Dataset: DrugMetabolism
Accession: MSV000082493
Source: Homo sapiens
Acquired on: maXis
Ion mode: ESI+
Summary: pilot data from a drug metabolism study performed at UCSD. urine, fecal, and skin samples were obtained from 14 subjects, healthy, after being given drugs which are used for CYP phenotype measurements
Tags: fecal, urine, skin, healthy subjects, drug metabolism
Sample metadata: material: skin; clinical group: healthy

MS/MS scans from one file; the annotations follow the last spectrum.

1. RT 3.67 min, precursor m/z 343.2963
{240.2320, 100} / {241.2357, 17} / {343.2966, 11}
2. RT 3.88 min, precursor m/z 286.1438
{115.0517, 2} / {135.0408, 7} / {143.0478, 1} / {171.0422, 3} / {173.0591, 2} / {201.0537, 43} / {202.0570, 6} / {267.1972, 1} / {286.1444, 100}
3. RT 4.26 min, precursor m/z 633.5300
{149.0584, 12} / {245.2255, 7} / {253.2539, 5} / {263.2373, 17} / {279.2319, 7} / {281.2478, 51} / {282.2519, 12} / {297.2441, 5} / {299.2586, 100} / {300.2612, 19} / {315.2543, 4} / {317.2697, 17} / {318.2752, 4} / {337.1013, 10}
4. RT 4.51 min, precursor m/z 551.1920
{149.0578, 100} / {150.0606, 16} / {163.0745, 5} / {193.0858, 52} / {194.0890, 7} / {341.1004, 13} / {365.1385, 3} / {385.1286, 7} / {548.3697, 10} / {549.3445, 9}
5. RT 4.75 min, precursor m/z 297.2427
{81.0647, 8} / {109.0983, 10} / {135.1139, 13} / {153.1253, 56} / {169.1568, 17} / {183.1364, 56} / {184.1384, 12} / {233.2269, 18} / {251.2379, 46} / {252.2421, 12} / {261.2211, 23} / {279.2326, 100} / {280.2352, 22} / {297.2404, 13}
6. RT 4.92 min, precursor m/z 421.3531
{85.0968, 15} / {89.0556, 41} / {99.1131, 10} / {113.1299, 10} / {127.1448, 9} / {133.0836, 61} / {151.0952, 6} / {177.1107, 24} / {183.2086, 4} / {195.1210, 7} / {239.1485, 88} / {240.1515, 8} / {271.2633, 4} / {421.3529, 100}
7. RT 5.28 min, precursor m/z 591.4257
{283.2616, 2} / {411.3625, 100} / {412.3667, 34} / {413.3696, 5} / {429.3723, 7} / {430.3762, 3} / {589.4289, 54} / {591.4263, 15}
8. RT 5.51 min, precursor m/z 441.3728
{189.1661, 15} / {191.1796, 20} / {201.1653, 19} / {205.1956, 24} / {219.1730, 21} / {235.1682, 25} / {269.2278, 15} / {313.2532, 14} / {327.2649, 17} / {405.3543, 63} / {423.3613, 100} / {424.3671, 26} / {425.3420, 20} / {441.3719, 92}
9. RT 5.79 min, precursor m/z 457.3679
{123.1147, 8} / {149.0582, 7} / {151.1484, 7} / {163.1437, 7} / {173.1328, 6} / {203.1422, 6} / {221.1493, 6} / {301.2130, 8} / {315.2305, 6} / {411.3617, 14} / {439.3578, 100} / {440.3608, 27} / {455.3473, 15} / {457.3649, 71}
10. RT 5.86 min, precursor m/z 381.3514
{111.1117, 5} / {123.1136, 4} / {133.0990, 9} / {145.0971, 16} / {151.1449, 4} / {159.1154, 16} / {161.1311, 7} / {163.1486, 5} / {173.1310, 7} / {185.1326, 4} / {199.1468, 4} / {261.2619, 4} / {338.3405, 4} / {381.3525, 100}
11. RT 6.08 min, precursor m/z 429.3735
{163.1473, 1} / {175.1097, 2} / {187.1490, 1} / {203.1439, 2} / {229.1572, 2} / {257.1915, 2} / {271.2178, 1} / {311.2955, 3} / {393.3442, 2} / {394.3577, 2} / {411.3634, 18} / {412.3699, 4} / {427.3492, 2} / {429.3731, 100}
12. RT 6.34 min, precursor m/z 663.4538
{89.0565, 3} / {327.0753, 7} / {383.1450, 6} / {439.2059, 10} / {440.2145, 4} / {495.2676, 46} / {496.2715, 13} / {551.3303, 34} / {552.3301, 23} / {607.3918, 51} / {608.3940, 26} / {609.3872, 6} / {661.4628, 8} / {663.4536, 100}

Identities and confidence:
1 (343.2963): The ion is C19H39N2O3+. Class: Carboxylic acids and derivatives.
Assigned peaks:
  240.2320: C15H30NO+
  343.2966: C19H39N2O3+ precursor
2 (286.1438): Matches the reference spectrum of Piperine. Formula C17H19NO3, ion [M+H]+, structure O=C(C=CC=Cc1ccc2c(c1)OCO2)N1CCCCC1.
Assigned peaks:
  143.0478: C10H7O+
  171.0422: C11H7O2+
  173.0591: C11H9O2+ from *C=CC=Cc1ccc2c(c1)OCO2
  201.0537: C12H9O3+ from *C(=O)C=CC=Cc1ccc2c(c1)OCO2
  286.1444: C17H20NO3+ precursor
3 (633.5300): The ion is C36H73O8+. Class: Fatty Acyls.
Assigned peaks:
  149.0584: C9H9O2+
  245.2255: C18H29+
  253.2539: C17H33O+
  263.2373: C18H31O+
  279.2319: C18H31O2+
  281.2478: C18H33O2+
  297.2441: C18H33O3+
  299.2586: C18H35O3+
  317.2697: C18H37O4+
4 (551.1920): Likely formula C30H30O10 ([M+H]+, ion C30H31O10+).
Chance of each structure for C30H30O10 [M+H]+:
  O=C(OCCOCCOC(=O)c1ccccc1C(=O)OCCOCCOC(=O)c1ccccc1)c1ccccc1 (in silico): 22%
  not listed: 78%
Assigned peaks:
  149.0578: C9H9O2+
  163.0745: C10H11O2+
  193.0858: C11H13O3+
  341.1004: C19H17O6+
  385.1286: C21H21O7+
5 (297.2427): Likely formula C18H32O3 ([M+H]+, ion C18H33O3+).
Assigned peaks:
  153.1253: C10H17O+
  169.1568: C11H21O+
  183.1364: C11H19O2+
  233.2269: C17H29+
  251.2379: C17H31O+
  261.2211: C18H29O+
  279.2326: C18H31O2+
  297.2404: C18H33O3+ precursor
6 (421.3531): Likely formula C23H48O6 ([M+H]+, ion C23H49O6+).
Chance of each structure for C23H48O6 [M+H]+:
  2-[2-[2-[2-(2-tridecoxyethoxy)ethoxy]ethoxy]ethoxy]ethanol, CCCCCCCCCCCCCOCCOCCOCCOCCOCCO: 46%
  CC(C)CC(C)CC(C)CC(C)COCCOCCOCCOCCOCCO: 4%
  CC(C)CC(C)CCCC(C)CCOCCOCCOCCOCCOCCO: 3%
  not listed: 47%
Assigned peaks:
  151.0952: C6H15O4+
  183.2086: C13H27+
  195.1210: C8H19O5+
  239.1485: C10H23O6+
  271.2633: C17H35O2+
  421.3529: C23H49O6+ precursor
7 (591.4257): Likely formula C35H58O7 ([M+H]+, ion C35H59O7+).
Chance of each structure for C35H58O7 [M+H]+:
  CCC(CCC(C)C1CCC2C3C(=O)C=C4CC(OC5OC(CO)C(O)C(O)C5O)CCC4(C)C3CCC12C)C(C)C: 47%
  not listed: 53%
Assigned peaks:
  411.3625: C29H47O+
  429.3723: C29H49O2+
  591.4263: C35H59O7+ precursor
8 (441.3728): Likely formula C30H48O2 ([M+H]+, ion C30H49O2+).
Assigned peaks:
  191.1796: C14H23+
  205.1956: C15H25+
  219.1730: C15H23O+
  235.1682: C15H23O2+
  269.2278: C20H29+
  313.2532: C22H33O+
  327.2649: C23H35O+
  423.3613: C30H47O+
  425.3420: C29H45O2+
  441.3719: C30H49O2+ precursor
9 (457.3679): Likely formula C30H48O3 ([M+H]+, ion C30H49O3+).
Chance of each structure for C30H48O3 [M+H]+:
  Beta-Boswellic acid, CC1CCC2(C)CCC3(C)C(=CCC4C5(C)CCC(O)C(C)(C(=O)O)C5CCC43C)C2C1C: 27%
  Polpunonic acid, CC1C(=O)CCC2C1(C)CCC1C2(C)CCC2(C)C3CC(C)(C(=O)O)CCC3(C)CCC12C: 13%
  CC1C(=O)CCC2C1(C)CCC1C2(C(=O)O)CCC2(C)C3CC(C)(C)CCC3(C)CCC12C: 8%
  Katonic acid, CC1(C(=O)O)CCC2(C)CCC3(C)C(=CCC4C5(C)CCC(O)C(C)(C)C5CCC43C)C2C1: 6%
  CC1C(=O)CCC2C1(C)CCC1C2(C)CCC2(C)C3CC(C)(C)CCC3(C(=O)O)CCC12C: 6%
  not listed: 40%
Assigned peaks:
  123.1147: C9H15+
  149.0582: C9H9O2+
  151.1484: C11H19+
  173.1328: C13H17+
  203.1422: C14H19O+
  301.2130: C20H29O2+
  315.2305: C21H31O2+
  411.3617: C29H47O+
  439.3578: C30H47O2+
  457.3649: C30H49O3+ precursor
10 (381.3514): The ion is C28H45+.
Assigned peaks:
  133.0990: C10H13+
  159.1154: C12H15+
  161.1311: C12H17+
  163.1486: C12H19+
  173.1310: C13H17+
  185.1326: C14H17+
  199.1468: C15H19+
  381.3525: C28H45+ precursor
11 (429.3735): The ion is C29H49O2+.
Assigned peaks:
  163.1473: C12H19+
  175.1097: C12H15O+
  187.1490: C14H19+
  203.1439: C14H19O+
  229.1572: C16H21O+
  257.1915: C18H25O+
  311.2955: C20H39O2+
  411.3634: C29H47O+
  429.3731: C29H49O2+ precursor
12 (663.4538): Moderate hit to Tris(2,4-di-tert-butylphenyl)phosphate, CC(C)(C)c1ccc(OP(=O)(Oc2ccc(C(C)(C)C)cc2C(C)(C)C)Oc2ccc(C(C)(C)C)cc2C(C)(C)C)c(C(C)(C)C)c1; C42H63O4P as [M+H]+. The formula is firmer than the structure.
Assigned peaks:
  327.0753: C18H16O4P+
  439.2059: C26H32O4P+
  495.2676: C30H40O4P+
  551.3303: C34H48O4P+
  607.3918: C38H56O4P+
  663.4536: C42H64O4P+ precursor
